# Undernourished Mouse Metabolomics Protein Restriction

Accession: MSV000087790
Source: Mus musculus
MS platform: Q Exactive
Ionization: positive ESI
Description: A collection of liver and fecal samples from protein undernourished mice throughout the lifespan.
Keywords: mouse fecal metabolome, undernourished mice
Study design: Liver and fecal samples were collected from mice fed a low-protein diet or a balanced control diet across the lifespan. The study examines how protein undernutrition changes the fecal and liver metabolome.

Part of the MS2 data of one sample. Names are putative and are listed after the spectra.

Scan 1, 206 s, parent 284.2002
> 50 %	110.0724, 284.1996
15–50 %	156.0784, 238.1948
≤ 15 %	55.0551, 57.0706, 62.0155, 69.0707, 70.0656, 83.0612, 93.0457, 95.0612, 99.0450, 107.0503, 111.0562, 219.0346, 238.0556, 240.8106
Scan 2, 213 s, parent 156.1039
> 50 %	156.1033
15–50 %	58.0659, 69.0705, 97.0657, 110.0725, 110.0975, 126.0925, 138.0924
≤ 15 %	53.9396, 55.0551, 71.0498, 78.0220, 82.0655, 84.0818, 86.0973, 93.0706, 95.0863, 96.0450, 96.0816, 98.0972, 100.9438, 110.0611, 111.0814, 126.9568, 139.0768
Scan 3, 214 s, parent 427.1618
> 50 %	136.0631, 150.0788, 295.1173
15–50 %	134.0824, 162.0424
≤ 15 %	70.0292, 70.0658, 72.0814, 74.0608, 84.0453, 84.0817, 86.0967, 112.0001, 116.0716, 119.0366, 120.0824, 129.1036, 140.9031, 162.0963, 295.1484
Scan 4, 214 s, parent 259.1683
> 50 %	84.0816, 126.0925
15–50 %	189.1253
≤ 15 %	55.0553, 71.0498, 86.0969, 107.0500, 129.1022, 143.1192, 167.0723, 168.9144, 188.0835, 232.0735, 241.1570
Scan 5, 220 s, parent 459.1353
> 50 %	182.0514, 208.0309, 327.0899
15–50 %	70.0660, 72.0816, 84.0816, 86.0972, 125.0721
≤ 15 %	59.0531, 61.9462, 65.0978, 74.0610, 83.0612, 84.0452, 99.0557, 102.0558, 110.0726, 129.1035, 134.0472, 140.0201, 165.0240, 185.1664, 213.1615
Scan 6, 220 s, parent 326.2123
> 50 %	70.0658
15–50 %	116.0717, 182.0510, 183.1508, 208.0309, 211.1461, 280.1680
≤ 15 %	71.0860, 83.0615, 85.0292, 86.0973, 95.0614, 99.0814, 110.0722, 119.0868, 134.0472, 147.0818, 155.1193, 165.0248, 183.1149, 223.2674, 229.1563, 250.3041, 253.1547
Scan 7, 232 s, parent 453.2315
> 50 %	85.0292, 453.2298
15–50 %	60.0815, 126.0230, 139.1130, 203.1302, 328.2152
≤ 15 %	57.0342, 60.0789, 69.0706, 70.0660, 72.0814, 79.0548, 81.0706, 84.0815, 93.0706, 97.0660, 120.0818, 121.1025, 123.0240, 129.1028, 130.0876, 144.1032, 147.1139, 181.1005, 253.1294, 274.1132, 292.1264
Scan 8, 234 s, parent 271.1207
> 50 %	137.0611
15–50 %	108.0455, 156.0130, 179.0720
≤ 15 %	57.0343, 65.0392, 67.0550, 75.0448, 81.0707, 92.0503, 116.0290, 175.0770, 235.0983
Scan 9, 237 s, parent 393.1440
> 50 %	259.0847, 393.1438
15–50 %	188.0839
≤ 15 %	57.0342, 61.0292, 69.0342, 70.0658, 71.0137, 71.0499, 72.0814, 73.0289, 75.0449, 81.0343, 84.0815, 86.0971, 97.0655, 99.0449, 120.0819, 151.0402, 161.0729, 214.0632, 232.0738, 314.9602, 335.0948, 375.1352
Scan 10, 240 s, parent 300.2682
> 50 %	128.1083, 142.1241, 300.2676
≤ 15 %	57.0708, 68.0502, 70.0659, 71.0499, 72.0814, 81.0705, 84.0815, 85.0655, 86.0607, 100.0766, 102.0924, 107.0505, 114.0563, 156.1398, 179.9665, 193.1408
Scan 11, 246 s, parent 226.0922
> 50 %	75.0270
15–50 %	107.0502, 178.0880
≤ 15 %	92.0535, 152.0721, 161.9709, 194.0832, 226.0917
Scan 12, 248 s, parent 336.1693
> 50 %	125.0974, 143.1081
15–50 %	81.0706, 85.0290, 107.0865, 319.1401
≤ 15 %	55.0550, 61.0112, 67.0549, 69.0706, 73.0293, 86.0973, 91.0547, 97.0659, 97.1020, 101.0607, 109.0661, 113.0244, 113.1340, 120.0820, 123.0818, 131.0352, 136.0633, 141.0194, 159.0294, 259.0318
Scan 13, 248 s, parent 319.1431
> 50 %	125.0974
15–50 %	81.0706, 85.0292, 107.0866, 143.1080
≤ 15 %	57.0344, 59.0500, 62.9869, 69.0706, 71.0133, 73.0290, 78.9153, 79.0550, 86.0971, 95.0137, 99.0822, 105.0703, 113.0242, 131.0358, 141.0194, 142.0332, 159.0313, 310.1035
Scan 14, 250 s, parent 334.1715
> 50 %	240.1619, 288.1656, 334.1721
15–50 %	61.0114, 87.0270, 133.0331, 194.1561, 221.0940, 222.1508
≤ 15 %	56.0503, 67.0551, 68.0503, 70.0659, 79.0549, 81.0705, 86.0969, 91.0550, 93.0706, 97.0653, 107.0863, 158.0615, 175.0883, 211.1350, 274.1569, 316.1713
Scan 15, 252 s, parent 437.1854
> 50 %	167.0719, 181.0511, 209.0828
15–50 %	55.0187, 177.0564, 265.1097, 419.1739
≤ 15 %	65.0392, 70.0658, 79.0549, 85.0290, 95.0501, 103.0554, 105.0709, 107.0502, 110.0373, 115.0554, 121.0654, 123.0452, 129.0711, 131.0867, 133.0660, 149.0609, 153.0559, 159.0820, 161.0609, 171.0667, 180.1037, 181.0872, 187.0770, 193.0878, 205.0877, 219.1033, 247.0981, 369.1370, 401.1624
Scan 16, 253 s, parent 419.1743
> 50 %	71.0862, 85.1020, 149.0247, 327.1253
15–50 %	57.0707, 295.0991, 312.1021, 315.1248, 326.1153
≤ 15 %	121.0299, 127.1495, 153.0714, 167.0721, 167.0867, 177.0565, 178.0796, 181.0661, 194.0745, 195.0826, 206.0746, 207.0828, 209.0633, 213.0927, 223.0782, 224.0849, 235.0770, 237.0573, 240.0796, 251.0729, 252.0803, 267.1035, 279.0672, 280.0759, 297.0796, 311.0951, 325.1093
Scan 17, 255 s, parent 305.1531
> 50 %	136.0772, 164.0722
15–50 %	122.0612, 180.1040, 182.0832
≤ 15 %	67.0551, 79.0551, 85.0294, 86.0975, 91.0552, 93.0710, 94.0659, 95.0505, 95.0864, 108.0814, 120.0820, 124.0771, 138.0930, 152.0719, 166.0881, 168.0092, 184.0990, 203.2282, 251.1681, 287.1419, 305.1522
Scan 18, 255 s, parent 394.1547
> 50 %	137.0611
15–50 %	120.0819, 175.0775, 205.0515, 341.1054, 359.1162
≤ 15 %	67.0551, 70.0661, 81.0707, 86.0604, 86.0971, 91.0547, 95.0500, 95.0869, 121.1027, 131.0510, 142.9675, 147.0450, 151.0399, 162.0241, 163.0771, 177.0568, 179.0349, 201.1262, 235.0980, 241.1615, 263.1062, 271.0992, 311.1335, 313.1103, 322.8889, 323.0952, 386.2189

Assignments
1 (284.2002): Likely formula C14H25N3O3 ([M+H]+, ion C14H26N3O3+).
Annotated peaks: 69.0707 = C5H9+; 83.0612 = C4H7N2+; 93.0457 = C5H5N2+; 95.0612 = C5H7N2+; 99.0450 = C5H7O2+; 110.0724 = C5H8N3+; 156.0784 = C6H10N3O2+; 238.1948 = C13H24N3O+ (CH2O2 lost); 284.1996 = C14H26N3O3+ (precursor)
2 (156.1039): Composition C8H14NO2+; not identified further.
Annotated peaks: 55.0551 = C4H7+; 58.0659 = C3H8N+ (C5H6O2 lost); 69.0705 = C5H9+ (C3H5NO2 lost); 71.0498 = C4H7O+ (C4H7NO lost); 82.0655 = C5H8N+ (C3H6O2 lost); 84.0818 = C5H10N+ (C3H4O2 lost); 86.0973 = C5H12N+ (C3H2O2 lost); 93.0706 = C7H9+ (CH5NO2 lost); 95.0863 = C7H11+ (CH3NO2 lost); 96.0450 = C5H6NO+ (C3H8O lost); 96.0816 = C6H10N+ (C2H4O2 lost); 97.0657 = C6H9O+ (C2H5NO lost); 98.0972 = C6H12N+ (C2H2O2 lost); 110.0611 = C6H8NO+ (C2H6O lost); 110.0975 = C7H12N+ (CH2O2 lost); 111.0814 = C7H11O+ (CH3NO lost); 126.0925 = C7H12NO+ (CH2O lost); 138.0924 = C8H12NO+ (H2O lost); 139.0768 = C8H11O2+ (NH3 lost); 156.1033 = C8H14NO2+ (precursor)
3 (427.1618): Likely formula C16H22N6O8 ([M+H]+, ion C16H23N6O8+). Estimated probability 0.97.
Structure candidates for C16H22N6O8 [M+H]+, most likely first: COC(=O)C(NC(=O)Nc1ncnc2c1ncn2C1OC(CO)C(O)C1O)C(C)O (in silico) 0.15; CCC(O)C(NC(=O)Nc1ncnc2c1ncn2C1OC(CO)C(O)C1O)C(=O)O 0.06; CC(O)C(C(=O)O)N(C)C(=O)Nc1ncnc2c1ncn2C1OC(CO)C(O)C1O (in silico) 0.03; not listed 0.76
Annotated peaks: 70.0658 = C4H8N+; 72.0814 = C4H10N+; 74.0608 = C3H8NO+; 84.0817 = C5H10N+; 86.0967 = C5H12N+; 116.0716 = C5H10NO2+; 134.0824 = C5H12NO3+; 295.1173 = C11H15N6O4+
4 (259.1683): Likely formula C12H22N2O4 ([M+H]+, ion C12H23N2O4+). Class: Carboxylic acids and derivatives.
Structure candidates for C12H22N2O4 [M+H]+, most likely first: CCCC(=O)NC(CCCCNC(C)=O)C(=O)O (in silico) 0.20; CCCC(=O)NCCCCC(NC(C)=O)C(=O)O (in silico) 0.04; not listed 0.76
Annotated peaks: 84.0816 = C5H10N+; 126.0925 = C7H12NO+; 143.1192 = C7H15N2O+; 167.0723 = C9H11O3+ (C3H12N2O lost); 189.1253 = C8H17N2O3+ (C4H6O lost); 241.1570 = C12H21N2O3+ (H2O lost)
5 (459.1353): Likely formula C16H22N6O8S ([M+H]+, ion C16H23N6O8S+). Class: Purine nucleosides.
Structure candidates for C16H22N6O8S [M+H]+, most likely first: CSc1nc(NC(=O)NC(C(=O)O)C(C)O)c2ncn(C3OC(CO)C(O)C3O)c2n1 0.44; CSc1nc(N(C(N)=O)C(C(=O)O)C(C)O)c2ncn(C3OC(CO)C(O)C3O)c2n1 0.04; not listed 0.52
Annotated peaks: 70.0660 = C4H8N+; 72.0816 = C4H10N+; 74.0610 = C3H8NO+; 83.0612 = C4H7N2+; 84.0452 = C4H6NO+; 84.0816 = C5H10N+; 86.0972 = C5H12N+; 102.0558 = C4H8NO2+; 110.0726 = C5H8N3+; 125.0721 = C6H9N2O+; 129.1035 = C6H13N2O+; 140.0201 = C2H6NO6+; 327.0899 = C11H15N6O4S+
6 (326.2123): Likely formula C16H27N3O4 ([M+H]+, ion C16H28N3O4+). Class: Carboxylic acids and derivatives.
Structure candidates for C16H27N3O4 [M+H]+, most likely first: Pro-Leu-Pro, CC(C)CC(NC(=O)C1CCCN1)C(=O)N1CCCC1C(=O)O 0.21; Pro-Ile-Pro, CCC(C)C(NC(=O)C1CCCN1)C(=O)N1CCCC1C(=O)O 0.18; not listed 0.61
Annotated peaks: 70.0658 = C4H8N+; 71.0860 = C5H11+; 85.0292 = C4H5O2+; 86.0973 = C5H12N+; 110.0722 = C5H8N3+; 116.0717 = C5H10NO2+; 134.0472 = C4H8NO4+; 183.1508 = C10H19N2O+; 211.1461 = C11H19N2O2+; 229.1563 = C11H21N2O3+ (C5H7NO lost); 280.1680 = C14H22N3O3+ (C2H6O lost)
7 (453.2315): Likely formula C19H36N2O8S ([M+H]+, ion C19H37N2O8S+).
Structure candidates for C19H36N2O8S [M+H]+, most likely first: C[N+](C)(C)CC(CC(=O)[O-])OC(=O)CCCCCCCCC(=O)NCCS(=O)(=O)O (in silico) 0.11; CCCCCCCC(C(=O)NCCS(=O)(=O)O)C(=O)OC(CC(=O)[O-])C[N+](C)(C)C (in silico) 0.04; not listed 0.85
Annotated peaks: 60.0815 = C3H10N+; 69.0706 = C5H9+; 70.0660 = C4H8N+; 81.0706 = C6H9+; 84.0815 = C5H10N+; 85.0292 = C4H5O2+; 93.0706 = C7H9+; 97.0660 = C6H9O+; 120.0818 = C8H10N+; 121.1025 = C9H13+; 126.0230 = C2H8NO3S+; 129.1028 = C6H13N2O+; 130.0876 = C6H12NO2+; 139.1130 = C9H15O+; 144.1032 = C7H14NO2+; 147.1139 = C6H15N2O2+; 203.1302 = C10H19O4+; 274.1132 = C12H20NO4S+; 292.1264 = C12H22NO5S+; 328.2152 = C17H30NO5+; 453.2298 = C19H37N2O8S+ (precursor)
8 (271.1207): Likely formula C13H18O6 ([M+H]+, ion C13H19O6+). Estimated probability 0.95.
Structure candidates for C13H18O6 [M+H]+, most likely first: COc1cc(CCC(=O)OCC(O)CO)ccc1O (in silico) 0.12; COc1cc(CCC(=O)OC(CO)CO)ccc1O (in silico) 0.04; not listed 0.84
Annotated peaks: 57.0343 = C3H5O+; 137.0611 = C8H9O2+; 175.0770 = C11H11O2+ (C2H8O4 lost); 179.0720 = C10H11O3+ (C3H8O3 lost)
9 (393.1440): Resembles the [M+H]+ spectrum of Riboflavin (Cc1cc2nc3c(O)nc(=O)nc-3n(CC(O)C(O)C(O)CO)c2cc1C, m/z 377.1456); the precursor differs by +O. 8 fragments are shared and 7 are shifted. Likely C17H20N4O7, observed as [M+H]+. The scaffold is a hypothesis.
Annotated peaks: 57.0342 = C3H5O+; 61.0292 = C2H5O2+; 69.0342 = C4H5O+; 71.0137 = C3H3O2+; 71.0499 = C4H7O+; 73.0289 = C3H5O2+; 75.0449 = C3H7O2+; 81.0343 = C5H5O+; 99.0449 = C5H7O2+; 161.0729 = C9H9N2O+; 188.0839 = C10H10N3O+; 214.0632 = C11H8N3O2+; 232.0738 = C11H10N3O3+; 375.1352 = C17H19N4O6+ (H2O lost); 393.1438 = C17H21N4O7+ (precursor)
10 (300.2682): Composition C16H34N3O2+; not identified further.
Annotated peaks: 57.0708 = C4H9+; 68.0502 = C4H6N+; 70.0659 = C4H8N+; 71.0499 = C4H7O+; 72.0814 = C4H10N+; 81.0705 = C6H9+; 84.0815 = C5H10N+; 85.0655 = C5H9O+; 86.0607 = C4H8NO+; 100.0766 = C5H10NO+; 102.0924 = C5H12NO+; 107.0505 = C7H7O+; 114.0563 = C5H8NO2+; 128.1083 = C7H14NO+; 142.1241 = C8H16NO+; 156.1398 = C9H18NO+; 300.2676 = C16H34N3O2+ (precursor)
11 (226.0922): Likely formula C11H15NO2S ([M+H]+, ion C11H16NO2S+).
Structure candidates for C11H15NO2S [M+H]+, most likely first: CSCCNC(=O)Cc1ccc(O)cc1 (in silico) 0.22; not listed 0.78
Annotated peaks: 75.0270 = C3H7S+; 92.0535 = C3H10NS+; 107.0502 = C7H7O+; 152.0721 = C8H10NO2+ (C3H6S lost); 178.0880 = C10H12NO2+ (CH4S lost); 226.0917 = C11H16NO2S+ (precursor)
12 (336.1693): Likely formula C14H22O8 ([M+NH4]+, ion C14H26NO8+). Estimated probability 0.94.
Annotated peaks: 55.0550 = C4H7+; 67.0549 = C5H7+; 69.0706 = C5H9+; 73.0293 = C3H5O2+; 81.0706 = C6H9+; 85.0290 = C4H5O2+; 91.0547 = C7H7+; 97.0659 = C6H9O+; 97.1020 = C7H13+; 101.0607 = C5H9O2+; 107.0865 = C8H11+; 109.0661 = C7H9O+; 113.0244 = C5H5O3+; 113.1340 = C8H17+; 123.0818 = C8H11O+; 125.0974 = C8H13O+; 131.0352 = C5H7O4+; 141.0194 = C6H5O4+; 143.1081 = C8H15O2+; 159.0294 = C6H7O5+; 319.1401 = C14H23O8+ (NH3 lost)
13 (319.1431): Composition C14H23O8+; not identified further. Estimated probability 0.99.
Annotated peaks: 57.0344 = C3H5O+; 69.0706 = C5H9+; 71.0133 = C3H3O2+; 73.0290 = C3H5O2+; 79.0550 = C6H7+; 81.0706 = C6H9+; 85.0292 = C4H5O2+; 95.0137 = C5H3O2+; 99.0822 = C6H11O+; 105.0703 = C8H9+; 107.0866 = C8H11+; 113.0242 = C5H5O3+; 125.0974 = C8H13O+; 131.0358 = C5H7O4+; 141.0194 = C6H5O4+; 143.1080 = C8H15O2+; 159.0313 = C6H7O5+
14 (334.1715): Likely formula C15H27NO5S ([M+H]+, ion C15H28NO5S+). Class: Carboxylic acids and derivatives.
Structure candidates for C15H27NO5S [M+H]+, most likely first: CSCCC(NC(=O)CCCCCCCCC(=O)O)C(=O)O (in silico) 0.20; not listed 0.80
Annotated peaks: 56.0503 = C3H6N+; 61.0114 = C2H5S+; 68.0503 = C4H6N+; 70.0659 = C4H8N+; 79.0549 = C6H7+; 81.0705 = C6H9+; 86.0969 = C5H12N+; 87.0270 = C4H7S+; 91.0550 = C7H7+; 93.0706 = C7H9+; 97.0653 = C6H9O+; 107.0863 = C8H11+; 133.0331 = C5H9O2S+; 158.0615 = C10H8NO+; 194.1561 = C12H20NO+; 211.1350 = C12H19O3+; 222.1508 = C13H20NO2+; 240.1619 = C13H22NO3+ (C2H6O2S lost); 288.1656 = C14H26NO3S+ (CH2O2 lost); 334.1721 = C15H28NO5S+ (precursor)
15 (437.1854): Likely formula C22H28O9 ([M+H]+, ion C22H29O9+). Estimated probability 0.97.
Structure candidates for C22H28O9 [M+H]+, most likely first: COc1cc(CC(CO)C(CO)C(=O)c2cc(OC)c(O)c(OC)c2)cc(OC)c1O (in silico) 0.14; COc1cc(C2OC(c3cc(OC)c(O)c(OC)c3)C(CO)C2CO)cc(OC)c1O 0.06; not listed 0.80
Annotated peaks: 55.0187 = C3H3O+; 65.0392 = C5H5+; 79.0549 = C6H7+; 85.0290 = C4H5O2+; 95.0501 = C6H7O+; 103.0554 = C8H7+; 105.0709 = C8H9+; 107.0502 = C7H7O+; 115.0554 = C9H7+; 121.0654 = C8H9O+; 123.0452 = C7H7O2+; 129.0711 = C10H9+; 131.0867 = C10H11+; 133.0660 = C9H9O+; 149.0609 = C9H9O2+; 153.0559 = C8H9O3+; 159.0820 = C11H11O+; 161.0609 = C10H9O2+; 167.0719 = C9H11O3+; 171.0667 = C8H11O4+; 177.0564 = C10H9O3+; 181.0511 = C9H9O4+; 181.0872 = C10H13O3+; 187.0770 = C12H11O2+; 193.0878 = C11H13O3+; 205.0877 = C12H13O3+; 209.0828 = C11H13O4+; 219.1033 = C13H15O3+; 247.0981 = C14H15O4+; 265.1097 = C14H17O5+; 369.1370 = C21H21O6+ (CH8O3 lost); 401.1624 = C22H25O7+ (2 H2O lost); 419.1739 = C22H27O8+ (H2O lost)
16 (419.1743): Composition C22H27O8+; not identified further. This ion alone may not settle the call.
Annotated peaks: 57.0707 = C4H9+; 71.0862 = C5H11+; 85.1020 = C6H13+; 121.0299 = C7H5O2+; 127.1495 = C9H19+; 149.0247 = C8H5O3+; 167.0721 = C9H11O3+; 167.0867 = C13H11+; 177.0565 = C10H9O3+; 181.0661 = C13H9O+; 195.0826 = C14H11O+; 207.0828 = C15H11O+; 209.0633 = C14H9O2+; 213.0927 = C14H13O2+; 223.0782 = C15H11O2+; 267.1035 = C17H15O3+; 315.1248 = C18H19O5+; 325.1093 = C19H17O5+ (C3H10O3 lost); 327.1253 = C19H19O5+ (C3H8O3 lost)
17 (305.1531): Composition C16H21N2O4+; not identified further. Estimated probability 1.00.
Annotated peaks: 79.0551 = C6H7+; 85.0294 = C4H5O2+; 91.0552 = C7H7+; 93.0710 = C7H9+; 94.0659 = C6H8N+; 95.0505 = C6H7O+; 122.0612 = C7H8NO+; 124.0771 = C7H10NO+; 136.0772 = C8H10NO+; 138.0930 = C8H12NO+; 152.0719 = C8H10NO2+; 164.0722 = C9H10NO2+; 166.0881 = C9H12NO2+; 180.1040 = C10H14NO2+; 182.0832 = C9H12NO3+; 184.0990 = C9H14NO3+; 287.1419 = C16H19N2O3+ (H2O lost); 305.1522 = C16H21N2O4+ (precursor)
18 (394.1547): Likely formula C19H20O8 ([M+NH4]+, ion C19H24NO8+). Estimated probability 0.96.
Annotated peaks: 67.0551 = C5H7+; 81.0707 = C6H9+; 91.0547 = C7H7+; 95.0500 = C6H7O+; 95.0869 = C7H11+; 121.1027 = C9H13+; 131.0510 = C9H7O+; 137.0611 = C8H9O2+; 147.0450 = C9H7O2+; 151.0399 = C8H7O3+; 163.0771 = C10H11O2+; 175.0775 = C11H11O2+; 177.0568 = C10H9O3+; 179.0349 = C9H7O4+; 205.0515 = C11H9O4+; 235.0980 = C13H15O4+; 241.1615 = C17H21O+; 271.0992 = C16H15O4+; 313.1103 = C18H17O5+ (CH7NO3 lost); 323.0952 = C19H15O5+ (H9NO3 lost); 341.1054 = C19H17O6+ (2 H2O + NH3 lost); 359.1162 = C19H19O7+ (H2O + NH3 lost)
